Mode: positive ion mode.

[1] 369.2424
79.054=25, 81.071=28, 93.069=26, 95.086=47 "C7H11+", 109.102=28, 119.087=30, 121.064=999 "C8H9O+", 121.099=32, 122.068=51, 135.079=64 "C9H11O+", 135.117=127 "C10H15+", 147.080=80 "C10H11O+", 147.114=45, 159.079=41, 161.097=65 "C11H13O+", 161.130=27, 167.106=29, 173.097=78, 189.164=80 "C14H21+", 235.169=35, 261.182=26, 269.190=106, 270.193=48, 323.237=64 "C23H31O+ loss of CH2O2", 324.236=24, 333.220=26, 351.232=65 "C24H31O2+ loss of H2O", 369.242=94
Call: Ion C24H33O3+, likely [M+H]+ of C24H32O3; structure open. Class: Steroids and steroid derivatives. Retention time: 248 s.
Chance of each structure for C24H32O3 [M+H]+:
  CC(C=CC(=O)O)C1CCC2C3CCC4=CC(=O)C=CC4(C)C3CCC12C 0.47
  none of these 0.53

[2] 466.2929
155.010=54 "C3H8O5P+", 216.063=73 "C5H15NO6P+", 251.236=28, 294.279=103 "C19H36NO+", 325.273=999 "C20H37O3+", 326.277=174, 327.280=20, 405.240=43 "C20H38O6P+ loss of C2H7NO", 448.282=59 "C22H43NO6P+ loss of H2O", 466.293=90 "C22H45NO7P+ (precursor)"
Call: Lipid: LPE 17:1 (C22H44NO7P, [M+H]+). Retention time: 253 s.

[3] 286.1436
84.080=14 "C5H10N+ tetrahydropyridinium (piperidine type)", 112.075=16 "C6H10NO+ (*C(=O)N1CCCCC1)", 115.053=160 "C9H7+", 116.057=12, 135.044=157 "C8H7O2+", 143.049=108 "C10H7O+", 151.101=28, 159.046=25, 171.043=63 "C11H7O2+", 172.054=15, 173.059=42 "C11H9O2+ (*C=CC=Cc1ccc2c(c1)OCO2)", 201.054=532 "C12H9O3+ (*C(=O)C=CC=Cc1ccc2c(c1)OCO2)", 202.061=34, 286.143=999 "C17H20NO3+ (precursor)"
Call: C17H19NO3, seen as [M+H]+. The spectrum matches Piperine, O=C(C=CC=Cc1ccc2c(c1)OCO2)N1CCCCC1 (MSI level 2). (Alkaloids and derivatives). Retention time: 223 s.

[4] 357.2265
79.054=91 "C6H7+", 81.069=192 "C6H9+", 82.073=51, 91.052=58, 93.070=118 "C7H9+", 95.084=224, 96.088=66, 107.085=306 "C8H11+", 107.107=39, 109.100=131 "C8H13+", 111.114=31, 113.098=49, 121.064=117 "C8H9O+", 121.101=398 "C9H13+", 122.107=33, 135.114=134, 137.131=66, 139.118=42, 147.116=62, 149.135=52, 177.163=999 "C13H21+", 178.169=58, 195.175=43 "C13H23O+", 217.196=41, 242.216=35, 340.253=34, 355.198=61, 355.251=34
Call: Ion C19H33O6+, likely [M+H]+ of C19H32O6; structure open. Retention time: 238 s.

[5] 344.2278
87.043=31, 89.059=594 "C4H9O2+", 90.063=77, 91.063=25, 103.038=57 "C4H7O3+", 107.070=27, 133.085=773 "C6H13O3+", 134.089=26, 136.075=27, 151.096=43 "C6H15O4+", 158.126=28, 161.001=25, 167.069=24, 168.136=23, 176.031=24, 176.097=24, 177.113=332, 178.117=42, 179.093=24, 195.119=44, 221.138=54, 239.148=118 "C10H23O6+", 283.174=53 "C12H27O7+ loss of C2H7NO", 315.087=24, 327.201=999 "C14H31O8+ loss of NH3", 328.207=229, 339.659=30, 342.215=32
Call: heptaethylene glycol, OCCOCCOCCOCCOCCOCCOCCO or a close isomer (C14H30O8, [M+NH4]+). Class: Organooxygen compounds. Retention time: 32 s.
Chance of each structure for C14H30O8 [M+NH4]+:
  heptaethylene glycol, OCCOCCOCCOCCOCCOCCOCCO 0.46
  none of these 0.54

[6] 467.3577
85.101=123 "C6H13+", 87.043=87, 89.060=930 "C4H9O2+", 95.082=79, 107.072=61, 110.105=66, 119.088=82, 121.103=94, 133.086=999 "C6H13O3+", 147.053=76, 151.068=64, 177.112=697 "C8H17O4+", 207.174=72 "C14H23O+", 221.137=250, 223.137=81, 239.126=58, 283.173=154, 313.267=85, 325.281=174, 327.199=340, 349.287=61, 395.135=63, 423.339=66, 429.332=82, 449.303=103, 465.179=66, 465.292=193, 465.381=57
Call: Ion C24H51O8+, likely [M+H]+ of C24H50O8; structure open. Class: Organooxygen compounds. Retention time: 241 s.
Chance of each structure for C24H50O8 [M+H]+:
  CCCCCCCCCCOCCOCCOCCOCCOCCOCCOCCO 0.16
  none of these 0.84

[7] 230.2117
85.096=21, 137.134=28, 164.908=26, 184.206=95 "C12H26N+ loss of CH2O2", 194.795=12, 202.216=432 "C12H28NO+ loss of CO", 203.220=50, 212.200=436 "C13H26NO+ loss of H2O", 213.212=14, 230.211=999 "C13H28NO2+ (precursor)"
Call: Ion C13H28NO2+, likely [M+H]+ of C13H27NO2; structure open. Retention time: 224 s.

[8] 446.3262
100.075=36, 128.071=115 "C6H10NO2+", 156.102=36, 161.132=51 "C12H17+", 193.049=20, 271.204=71, 428.316=999 "C27H42NO3+ loss of H2O", 429.318=233, 430.329=56
Call: Composition C27H44NO4+; not identified further. Class: Steroids and steroid derivatives. Retention time: 187 s.

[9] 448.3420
100.076=31, 128.070=168 "C6H10NO2+", 161.132=67 "C12H17+", 255.211=27, 273.220=27, 428.316=311, 429.319=104, 430.331=999 "C27H44NO3+ loss of H2O", 431.335=235, 432.338=33, 446.325=38
Call: Composition C27H46NO4+; not identified further. Class: Steroids and steroid derivatives. Retention time: 179 s.

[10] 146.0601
90.047=31, 91.054=96 "C7H7+ loss of C2HNO", 99.003=21, 117.059=123, 118.065=999 "C8H8N+ loss of CO", 119.065=32, 122.026=45, 146.060=764 "C9H8NO+ (precursor)"
Call: Composition C9H8NO+; not identified further. Retention time: 154 s.

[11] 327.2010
86.095=49, 89.059=707 "C4H9O2+ (*CCOCCO)", 90.064=74, 91.074=57, 116.071=46, 133.086=999 "C6H13O3+ (*CCOCCOCCO)", 146.102=41, 158.118=62, 164.075=39, 167.068=41, 169.140=47, 177.114=415, 179.136=39, 192.002=42, 207.114=102, 209.105=41, 239.152=116, 243.057=42, 246.187=39, 247.055=47, 247.090=41, 251.143=44, 275.030=43, 283.171=64, 285.280=68, 325.172=320, 325.360=44, 327.199=448 "C14H31O8+ (precursor)"
Call: heptaethylene glycol, OCCOCCOCCOCCOCCOCCOCCO; C14H30O8, [M+H]+. No standard was run. Class: Organooxygen compounds. Retention time: 34 s.
Chance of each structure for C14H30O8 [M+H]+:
  heptaethylene glycol, OCCOCCOCCOCCOCCOCCOCCO 1.00
  none of these 0.00

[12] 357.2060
109.101=133 "C8H13+", 119.086=90 "C9H11+", 121.065=806 "C8H9O+", 122.068=69, 133.100=101 "C10H13+", 135.080=333 "C9H11O+", 137.096=85 "C9H13O+", 147.080=401 "C10H11O+", 159.080=123 "C11H11O+", 159.117=80 "C12H15+", 161.096=155 "C11H13O+", 171.080=103 "C12H11O+", 173.095=201 "C12H13O+", 177.128=171 "C12H17O+", 189.127=82 "C13H17O+", 203.143=139 "C14H19O+", 225.127=165 "C16H17O+", 241.122=115 "C16H17O2+", 253.159=191 "C18H21O+", 265.159=348 "C19H21O+ loss of C3H8O3", 266.161=74, 267.174=135 "C19H23O+ loss of C3H6O3", 293.190=452 "C21H25O+ loss of CH2O2 + H2O", 294.194=85, 311.200=581 "C21H27O2+ loss of CH2O2", 312.204=121, 339.195=999 "C22H27O3+ loss of H2O", 340.199=201
Call: Composition C22H29O4+; not identified further. Class: Steroids and steroid derivatives. Retention time: 179 s.

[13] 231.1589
81.069=107 "C6H9+", 83.086=325 "C6H11+", 86.094=77, 87.080=216 "C5H11O+", 93.071=166 "C7H9+", 97.063=82, 101.059=79 "C5H9O2+", 105.073=161, 107.084=79, 112.112=94, 115.074=112 "C6H11O2+", 125.095=97 "C8H13O+", 125.136=84, 129.089=47, 130.124=50, 133.061=126, 149.128=203, 150.134=82, 159.078=99, 163.074=69, 167.143=999 "C11H19O+ loss of CH2O2 + H2O", 168.143=79, 175.097=55 "C8H15O4+ loss of C4H8", 185.034=97, 185.154=659, 211.100=107, 212.072=79, 214.091=62
Call: Ion C12H23O4+, likely [M+H]+ of C12H22O4; structure open. Class: Fatty Acyls. Retention time: 183 s.
Chance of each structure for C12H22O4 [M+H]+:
  Dodecanedioic acid, O=C(O)CCCCCCCCCCC(=O)O 0.15
  none of these 0.85

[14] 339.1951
93.071=89, 109.100=156 "C8H13+", 115.054=78 "C9H7+", 119.086=80 "C9H11+", 121.064=999 "C8H9O+", 122.066=65, 133.100=115 "C10H13+", 135.080=203 "C9H11O+", 145.065=63 "C10H9O+", 147.080=500 "C10H11O+", 151.112=94 "C10H15O+", 157.102=66, 159.079=159 "C11H11O+", 161.096=116 "C11H13O+", 171.080=130 "C12H11O+", 173.095=177 "C12H13O+", 177.126=133 "C12H17O+", 199.114=97, 203.142=64 "C14H19O+", 225.129=191, 241.124=71, 253.158=117 "C18H21O+ loss of C4H6O2", 265.156=263, 267.173=66 "C19H23O+ loss of C3H4O2", 269.190=66 "C19H25O+ loss of C3H2O2", 293.189=286 "C21H25O+ loss of CH2O2", 311.200=236 "C21H27O2+ loss of CO", 339.196=406 "C22H27O3+ (precursor)"
Call: Composition C22H27O3+; not identified further. Class: Steroids and steroid derivatives. Possibly an in-source product of scan 12. Retention time: 180 s.

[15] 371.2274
87.044=40 "C4H7O2+", 89.060=961 "C4H9O2+", 107.070=41 "C4H11O3+", 131.071=25, 133.086=999 "C6H13O3+", 134.090=71, 177.111=339 "C8H17O4+", 178.112=38, 221.137=47, 239.143=20, 283.174=39, 327.200=58 "C14H31O8+ loss of C2H4O", 371.228=258 "C16H35O9+ (precursor)"
Call: Composition C16H35O9+; not identified further. Class: Organooxygen compounds. Retention time: 36 s.

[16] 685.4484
121.065=628 "C8H9O+", 121.105=24, 122.068=45, 133.101=31, 135.082=58, 135.117=166 "C10H15+", 147.080=113 "C10H11O+", 147.115=65, 161.096=78 "C11H13O+", 161.135=28, 163.147=85 "C12H19+", 164.150=27, 173.094=72, 175.111=33, 205.162=26, 209.156=24, 267.174=49 "C19H23O+", 269.190=227 "C19H25O+", 270.192=30, 297.220=191 "C21H29O+", 298.223=27, 307.205=53 "C22H27O+", 325.217=207, 326.223=32, 343.227=999 "C22H31O3+", 344.231=170, 345.233=38, 683.329=28
Call: Composition C44H61O6+; not identified further. Class: Steroids and steroid derivatives. Retention time: 222 s.

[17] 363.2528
105.069=65 "C8H9+", 107.085=92 "C8H11+", 119.086=200 "C9H11+", 121.102=112, 131.085=82 "C10H11+", 133.102=226, 135.116=92 "C10H15+", 145.101=136 "C11H13+", 147.116=143 "C11H15+", 157.100=76 "C12H13+", 159.116=126 "C12H15+", 171.116=71 "C13H15+", 173.132=327 "C13H17+", 185.131=131 "C14H17+", 187.146=120, 199.149=90, 253.193=73, 281.228=165, 299.235=427, 300.240=125, 317.247=894 "C21H33O2+ loss of CH2O2", 318.253=156, 327.232=175, 343.224=118, 345.242=999 "C22H33O3+ loss of H2O", 346.247=218, 361.237=137, 363.252=289 "C22H35O4+ (precursor)"
Call: Ion C22H35O4+, likely [M+H]+ of C22H34O4; structure open. Retention time: 191 s.

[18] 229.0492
81.069=32, 123.945=17, 125.093=20, 128.061=71 "C10H8+•", 129.069=22 "C10H9+ loss of C3O4", 133.101=29, 139.054=101 "C11H7+ loss of C2H2O4", 151.110=22, 157.065=93 "C11H9O+ loss of C2O3", 160.100=28, 164.944=20, 165.122=18, 168.059=34, 169.058=19, 172.088=24, 183.045=20, 184.031=22, 184.050=41, 185.059=243 "C12H9O2+ loss of CO2", 186.069=52, 191.014=22, 193.122=29, 193.982=25, 195.054=20, 209.057=20, 209.976=34, 211.119=21, 229.048=999 "C13H9O4+ (precursor)"
Call: Composition C13H9O4+; not identified further. Retention time: 178 s.
Chance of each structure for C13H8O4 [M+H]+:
  Urolithin, O=c1oc2cc(O)ccc2c2ccc(O)cc12 0.26
  benzo[g][1]benzofuran-2-yl hydrogen carbonate, O=C(O)Oc1cc2ccc3ccccc3c2o1 0.09
  9-oxo-3aH-cyclopenta[b]chromene-7-carboxylic acid, O=C(O)c1ccc2c(c1)C(=O)C1=CC=CC1O2 0.07
  none of these 0.58

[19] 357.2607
79.054=37 "C6H7+", 81.070=29 "C6H9+", 91.053=16 "C7H7+", 93.068=55, 95.085=24 "C7H11+", 98.107=11, 99.080=11, 107.085=79 "C8H11+", 108.096=12, 109.101=43 "C8H13+", 121.101=131 "C9H13+", 123.119=11, 135.114=21, 136.121=12, 149.130=33, 177.163=338 "C13H21+", 178.168=66, 216.115=13, 216.191=13, 235.209=16, 237.185=20 "C15H25O2+", 241.089=10, 247.122=12, 297.207=10, 337.298=15, 354.356=11, 355.194=13, 357.261=999 "C18H38NaO5+ (precursor)"
Call: Ion C18H38NaO5+, likely [M+Na]+ of C18H38O5; structure open. Class: Organooxygen compounds. This ion alone may not settle the call. Retention time: 249 s.

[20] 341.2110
81.069=126 "C6H9+", 91.054=103 "C7H7+", 105.071=168, 109.100=131, 129.072=166, 130.077=149 "C10H10+•", 131.092=115, 133.100=135 "C10H13+", 141.069=135 "C11H9+", 145.100=117 "C11H13+", 155.091=110, 159.119=144, 161.096=220 "C11H13O+", 163.146=117, 165.067=99, 173.094=158, 187.149=113, 197.131=158 "C15H17+", 207.119=115, 213.165=275, 253.190=119, 255.177=133, 257.194=156, 271.210=241, 295.206=912 "C21H27O+ loss of CH2O2", 296.214=225, 313.216=999 "C21H29O2+ loss of CO", 314.225=257
Call: Composition C22H29O3+; not identified further. Retention time: 193 s.

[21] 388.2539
89.060=572 "C4H9O2+ (*CCOCCO)", 90.063=30, 131.070=35, 133.085=822 "C6H13O3+ (*CCOCCOCCO)", 134.087=71, 175.097=34, 177.112=400 "C8H17O4+ (*CCOCCOCCOCCO)", 178.114=47, 221.136=80, 239.151=35, 265.164=37, 283.174=47 "C12H27O7+ (*OCCOCCOCCOCCOCCOCCO)", 327.197=76, 371.227=999 "C16H35O9+ loss of NH3", 372.232=162, 388.253=37 "C16H38NO9+ (precursor)"
Call: Octaethylene glycol, OCCOCCOCCOCCOCCOCCOCCOCCO; C16H34O9, [M+NH4]+. No standard was run. Class: Organooxygen compounds. Retention time: 36 s.
Chance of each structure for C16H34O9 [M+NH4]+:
  Octaethylene glycol, OCCOCCOCCOCCOCCOCCOCCOCCO 0.90
  none of these 0.10

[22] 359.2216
97.065=120 "C6H9O+", 109.065=101 "C7H9O+", 109.102=47 "C8H13+", 119.084=42 "C9H11+", 121.065=175 "C8H9O+", 123.081=39, 133.101=58 "C10H13+", 137.096=38 "C9H13O+", 145.101=42 "C11H13+", 147.080=132 "C10H11O+", 147.116=40 "C11H15+", 157.102=40, 159.117=47 "C12H15+", 161.095=44 "C11H13O+", 171.117=39 "C13H15+", 173.096=74 "C12H13O+", 177.127=43 "C12H17O+", 207.140=38, 265.158=48 "C19H21O+ loss of C3H10O3", 267.174=101 "C19H23O+ loss of C3H8O3", 295.206=159 "C21H27O+ loss of CH2O2 + H2O", 311.200=86 "C21H27O2+ loss of CH4O2", 313.215=355 "C21H29O2+ loss of CH2O2", 314.220=70, 339.194=63, 341.212=102, 357.206=211, 359.222=999 "C22H31O4+ (precursor)"
Call: Composition C22H31O4+; not identified further. Class: Steroids and steroid derivatives. Retention time: 185 s.

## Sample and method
Source: Homo sapiens
MS platform: maXis
Study design: Fecal swab extracts from American Gut participants were profiled by untargeted LC-MS/MS. The design compares people who eat more than 30 types of plants per week with those who eat fewer than 10.
Material: feces (swab extract)
Extract: 90% ethanol-water
Project: AMG Veg 500 09222016
Tags: fecal, American Gut, plant eaters
Repository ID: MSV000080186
